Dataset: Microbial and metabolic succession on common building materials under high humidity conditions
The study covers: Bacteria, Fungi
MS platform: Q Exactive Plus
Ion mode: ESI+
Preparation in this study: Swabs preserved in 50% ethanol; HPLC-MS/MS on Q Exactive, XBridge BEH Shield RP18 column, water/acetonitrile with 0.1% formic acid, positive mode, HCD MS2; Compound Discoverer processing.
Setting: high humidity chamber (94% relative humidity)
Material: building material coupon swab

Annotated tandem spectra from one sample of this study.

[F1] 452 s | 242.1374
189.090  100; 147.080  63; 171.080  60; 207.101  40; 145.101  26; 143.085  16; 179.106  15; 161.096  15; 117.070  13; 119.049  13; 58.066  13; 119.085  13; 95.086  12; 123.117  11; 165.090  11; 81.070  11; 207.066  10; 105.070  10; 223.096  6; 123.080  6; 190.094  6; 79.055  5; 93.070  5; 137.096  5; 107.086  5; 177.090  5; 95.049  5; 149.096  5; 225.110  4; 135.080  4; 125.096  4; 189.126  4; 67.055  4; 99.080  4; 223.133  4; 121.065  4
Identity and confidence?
Ion formula C12H20NO4+; adduct and structure open.
Peaks: 67.055 C5H7+; 79.055 C6H7+; 81.070 C6H9+; 93.070 C7H9+; 95.049 C6H7O+; 95.086 C7H11+; 99.080 C6H11O+; 105.070 C8H9+; 107.086 C8H11+; 117.070 C9H9+; 119.049 C8H7O+; 119.085 C9H11+; 121.065 C8H9O+; 123.080 C8H11O+; 123.117 C9H15+; 125.096 C8H13O+; 135.080 C9H11O+; 137.096 C9H13O+; 143.085 C11H11+ loss of CH9NO4; 145.101 C11H13+ loss of CH7NO4; 147.080 C10H11O+ loss of C2H9NO3; 149.096 C10H13O+ loss of C2H7NO3; 161.096 C11H13O+ loss of CH7NO3; 165.090 C10H13O2+ loss of C2H7NO2; 171.080 C12H11O+ loss of H9NO3; 177.090 C11H13O2+ loss of CH7NO2; 179.106 C11H15O2+ loss of CH5NO2; 189.090 C12H13O2+ loss of 2 H2O + NH3; 207.101 C12H15O3+ loss of H2O + NH3

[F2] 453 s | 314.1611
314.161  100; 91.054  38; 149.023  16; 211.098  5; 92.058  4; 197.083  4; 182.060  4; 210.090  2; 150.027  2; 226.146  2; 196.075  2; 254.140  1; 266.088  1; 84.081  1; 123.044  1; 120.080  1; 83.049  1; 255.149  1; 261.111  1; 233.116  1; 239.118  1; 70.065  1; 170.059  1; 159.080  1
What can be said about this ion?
No annotation.

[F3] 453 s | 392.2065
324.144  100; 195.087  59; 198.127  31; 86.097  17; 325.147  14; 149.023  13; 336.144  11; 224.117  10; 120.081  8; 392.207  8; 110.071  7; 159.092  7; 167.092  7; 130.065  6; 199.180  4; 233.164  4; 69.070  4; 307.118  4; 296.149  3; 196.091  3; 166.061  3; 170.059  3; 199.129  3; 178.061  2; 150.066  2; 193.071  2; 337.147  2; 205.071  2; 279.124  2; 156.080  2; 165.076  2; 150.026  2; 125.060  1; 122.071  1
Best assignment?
[M+H]+, C22H25N5O2, C=CC(C)(C)C12CC3C(=O)NC(Cc4cnc[nH]4)C(=O)N3C1Nc1ccccc12, Roquefortine D [level 2]. Belongs to Organoheterocyclic compounds > Indoles and derivatives.
Peaks: 69.070 C5H9+ from *C(C)(C)C=C; 110.071 C5H8N3+ histidine immonium; 122.071 C6H8N3+; 130.065 C9H8N+; 150.066 C7H8N3O+; 156.080 C11H10N+; 159.092 C10H11N2+; 165.076 C7H9N4O+; 166.061 C7H8N3O2+; 167.092 C7H11N4O+; 170.059 C11H8NO+; 178.061 C8H8N3O2+; 193.071 C8H9N4O2+; 195.087 C8H11N4O2+; 198.127 C14H16N+; 205.071 C9H9N4O2+; 224.117 C14H14N3+; 279.124 C16H15N4O+; 296.149 C16H18N5O+ loss of C6H8O; 307.118 C17H15N4O2+ loss of C5H11N; 324.144 C17H18N5O2+ from *C12CC3C(=O)NC(Cc4cnc[nH]4)C(=O)N3C1Nc1ccccc12; 336.144 C18H18N5O2+ loss of C4H8; 392.207 C22H26N5O2+ precursor

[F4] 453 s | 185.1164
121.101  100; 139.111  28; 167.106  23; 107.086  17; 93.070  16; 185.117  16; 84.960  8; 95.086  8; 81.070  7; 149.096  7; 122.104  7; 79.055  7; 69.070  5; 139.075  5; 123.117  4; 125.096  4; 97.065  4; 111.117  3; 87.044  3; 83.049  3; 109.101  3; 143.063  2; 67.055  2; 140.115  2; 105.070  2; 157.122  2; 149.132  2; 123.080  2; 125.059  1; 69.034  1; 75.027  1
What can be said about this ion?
Ion formula C10H17O3+; adduct and structure open.
Peaks: 69.070 C5H9+; 79.055 C6H7+; 81.070 C6H9+; 93.070 C7H9+ loss of C3H8O3; 95.086 C7H11+ loss of C3H6O3; 107.086 C8H11+ loss of C2H6O3; 121.101 C9H13+ loss of CH2O2 + H2O; 123.117 C9H15+ loss of CH2O3; 125.096 C8H13O+ loss of C2H4O2; 139.075 C8H11O2+ loss of C2H6O; 139.111 C9H15O+ loss of CH2O2; 149.096 C10H13O+ loss of 2 H2O; 167.106 C10H15O2+ loss of H2O; 185.117 C10H17O3+ precursor

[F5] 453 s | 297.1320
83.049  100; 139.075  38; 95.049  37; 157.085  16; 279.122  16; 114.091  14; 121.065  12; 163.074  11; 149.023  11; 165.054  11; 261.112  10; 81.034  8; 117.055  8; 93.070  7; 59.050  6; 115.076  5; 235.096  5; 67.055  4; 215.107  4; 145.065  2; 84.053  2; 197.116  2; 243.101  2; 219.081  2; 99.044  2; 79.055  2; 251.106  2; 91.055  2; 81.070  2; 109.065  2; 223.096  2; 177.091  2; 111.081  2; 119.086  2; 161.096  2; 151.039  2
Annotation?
C15H21O6+; most likely C15H20O6 as [M+H]+. No structure assigned.
Peaks: 59.050 C3H7O+; 67.055 C5H7+; 81.034 C5H5O+; 83.049 C5H7O+; 93.070 C7H9+; 95.049 C6H7O+; 115.076 C6H11O2+; 117.055 C5H9O3+; 121.065 C8H9O+; 139.075 C8H11O2+; 149.023 C8H5O3+; 157.085 C8H13O3+; 163.074 C10H11O2+; 165.054 C9H9O3+; 235.096 C13H15O4+ loss of C2H6O2; 261.112 C15H17O4+ loss of 2 H2O; 279.122 C15H19O5+ loss of H2O

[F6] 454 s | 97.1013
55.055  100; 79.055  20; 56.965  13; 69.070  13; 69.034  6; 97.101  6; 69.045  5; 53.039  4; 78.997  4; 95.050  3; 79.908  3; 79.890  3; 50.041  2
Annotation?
Ion formula C7H13+; adduct and structure open. Possibly formed in the source.
Peaks: 55.055 C4H7+ loss of C3H6; 69.070 C5H9+ loss of C2H4; 97.101 C7H13+ precursor

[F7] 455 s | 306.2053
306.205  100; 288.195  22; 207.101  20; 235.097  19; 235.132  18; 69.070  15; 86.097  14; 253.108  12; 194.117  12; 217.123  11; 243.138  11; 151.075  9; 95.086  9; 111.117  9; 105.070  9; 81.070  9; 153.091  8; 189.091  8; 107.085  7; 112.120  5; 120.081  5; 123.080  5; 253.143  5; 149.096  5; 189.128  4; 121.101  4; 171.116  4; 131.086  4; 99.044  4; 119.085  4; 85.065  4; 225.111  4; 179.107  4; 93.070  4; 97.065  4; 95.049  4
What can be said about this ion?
Ion formula C18H28NO3+; adduct and structure open.
Structure candidates for C18H24O3 [M+NH4]+, most likely first: Estriol, CC12CCC3c4ccc(O)cc4CCC3C1CC(O)C2O (0.14); other (0.86)
Peaks: 69.070 C5H9+; 81.070 C6H9+; 85.065 C5H9O+; 86.097 C5H12N+; 93.070 C7H9+; 95.049 C6H7O+; 95.086 C7H11+; 97.065 C6H9O+; 99.044 C5H7O2+; 105.070 C8H9+; 107.085 C8H11+; 111.117 C8H15+; 119.085 C9H11+; 120.081 C8H10N+; 121.101 C9H13+; 123.080 C8H11O+; 131.086 C10H11+; 149.096 C10H13O+; 151.075 C9H11O2+; 153.091 C9H13O2+; 171.116 C13H15+; 179.107 C11H15O2+; 189.091 C12H13O2+; 189.128 C13H17O+; 194.117 C11H16NO2+; 207.101 C12H15O3+ loss of C6H13N; 217.123 C14H17O2+ loss of C4H11NO; 235.132 C14H19O3+ loss of C4H9N; 243.138 C16H19O2+ loss of C2H9NO; 288.195 C18H26NO2+ loss of H2O; 306.205 C18H28NO3+ precursor

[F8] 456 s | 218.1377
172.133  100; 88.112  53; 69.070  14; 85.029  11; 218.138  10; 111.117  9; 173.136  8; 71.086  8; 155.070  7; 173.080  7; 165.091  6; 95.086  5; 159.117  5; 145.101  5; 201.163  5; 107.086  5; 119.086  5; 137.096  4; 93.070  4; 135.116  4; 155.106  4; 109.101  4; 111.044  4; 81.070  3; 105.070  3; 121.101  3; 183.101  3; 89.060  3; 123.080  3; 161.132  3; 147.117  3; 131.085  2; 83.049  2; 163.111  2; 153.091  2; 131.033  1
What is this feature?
Ion formula C10H20NO4+; adduct and structure open.
Peaks: 69.070 C5H9+; 71.086 C5H11+; 85.029 C4H5O2+; 95.086 C7H11+; 107.086 C8H11+; 111.117 C8H15+; 119.086 C9H11+ loss of CH9NO4; 137.096 C9H13O+ loss of CH7NO3; 155.070 C8H11O3+ loss of C2H9NO; 165.091 C10H13O2+ loss of 2 H2O + NH3; 172.133 C9H18NO2+ loss of CH2O2; 173.080 C8H13O4+ loss of C2H7N; 218.138 C10H20NO4+ precursor
